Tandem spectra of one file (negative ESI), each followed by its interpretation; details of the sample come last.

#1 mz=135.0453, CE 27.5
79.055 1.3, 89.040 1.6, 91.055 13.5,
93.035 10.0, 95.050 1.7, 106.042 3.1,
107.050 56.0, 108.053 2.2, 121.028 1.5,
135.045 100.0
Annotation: Ion formula probably C8H7O2-. (p = 0.81).
Annotated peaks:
  91.055 C7H7- (CO2 lost)
  93.035 C6H5O- (C2H2O lost)
  107.050 C7H7O- (CO lost)
  135.045 precursor
Possible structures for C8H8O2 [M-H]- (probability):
  0.28 Phenylacetic acid, O=C(O)Cc1ccccc1
  0.08 3,4-Dihydroxystyrene, C=Cc1ccc(O)c(O)c1
  0.03 2,3-dihydro-1-benzofuran-5-ol, Oc1ccc2c(c1)CCO2
  0.61 not listed

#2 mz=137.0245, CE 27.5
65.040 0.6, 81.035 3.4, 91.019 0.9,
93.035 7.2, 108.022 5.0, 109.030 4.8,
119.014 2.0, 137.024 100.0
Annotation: The ion is C7H5O3-. Class: Organooxygen compounds. (p = 1.00).
Annotated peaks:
  65.040 C5H5- (C2O3 lost)
  81.035 C5H5O- (C2O2 lost)
  93.035 C6H5O- (CO2 lost)
  108.022 C6H4O2-•
  109.030 C6H5O2- (CO lost)
  137.024 precursor

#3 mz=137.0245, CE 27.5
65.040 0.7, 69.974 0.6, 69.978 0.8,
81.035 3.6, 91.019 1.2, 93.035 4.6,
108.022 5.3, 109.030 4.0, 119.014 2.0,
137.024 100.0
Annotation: The ion is C7H5O3-. Class: Organooxygen compounds. (p = 1.00).
Annotated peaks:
  65.040 C5H5- (C2O3 lost)
  81.035 C5H5O- (C2O2 lost)
  93.035 C6H5O- (CO2 lost)
  108.022 C6H4O2-•
  109.030 C6H5O2- (CO lost)
  137.024 precursor

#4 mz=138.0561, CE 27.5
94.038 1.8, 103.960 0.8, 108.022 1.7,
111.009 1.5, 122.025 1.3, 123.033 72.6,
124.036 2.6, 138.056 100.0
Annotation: The ion is C7H8NO2-. (p = 1.00).
Annotated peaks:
  123.033 C6H5NO2-•
  138.056 precursor

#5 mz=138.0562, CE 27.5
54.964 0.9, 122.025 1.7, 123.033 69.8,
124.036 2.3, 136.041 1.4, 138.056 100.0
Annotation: The ion is C7H8NO2-. (p = 0.99).
Annotated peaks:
  123.033 C6H5NO2-•
  138.056 precursor

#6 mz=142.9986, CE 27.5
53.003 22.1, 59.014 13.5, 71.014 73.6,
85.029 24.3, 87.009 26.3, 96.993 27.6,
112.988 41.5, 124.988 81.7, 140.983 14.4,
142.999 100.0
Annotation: The ion is C5H3O5-. (p = 0.99).
Annotated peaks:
  53.003 C3HO- (C2H2O4 lost)
  59.014 C2H3O2- (C3O3 lost)
  71.014 C3H3O2- (C2O3 lost)
  87.009 C3H3O3- (C2O2 lost)
  96.993 C4HO3- (CH2O2 lost)
  112.988 C4HO4- (CH2O lost)
  142.999 precursor

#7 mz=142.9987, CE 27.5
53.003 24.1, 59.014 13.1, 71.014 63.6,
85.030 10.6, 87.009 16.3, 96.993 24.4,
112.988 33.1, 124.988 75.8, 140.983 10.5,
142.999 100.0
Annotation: The ion is C5H3O5-. (p = 0.99).
Annotated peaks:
  53.003 C3HO- (C2H2O4 lost)
  59.014 C2H3O2- (C3O3 lost)
  71.014 C3H3O2- (C2O3 lost)
  87.009 C3H3O3- (C2O2 lost)
  96.993 C4HO3- (CH2O2 lost)
  112.988 C4HO4- (CH2O lost)
  142.999 precursor

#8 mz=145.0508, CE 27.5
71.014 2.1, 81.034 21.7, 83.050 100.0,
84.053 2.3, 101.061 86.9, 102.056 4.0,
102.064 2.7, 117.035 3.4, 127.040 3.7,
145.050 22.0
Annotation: The ion is C6H9O4-. Class: Fatty Acyls. (p = 1.00).
Annotated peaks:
  81.034 C5H5O- (CH2O2 + H2O lost)
  83.050 C5H7O- (CH2O3 lost)
  101.061 C5H9O2- (CO2 lost)
  145.050 precursor

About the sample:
Species named by the depositors: Adiantum capillus-veneris
Instrument: Q Exactive
Project: Reference metabolome of Adiantum capillus-veneris, several tissues, redundant spectra removed
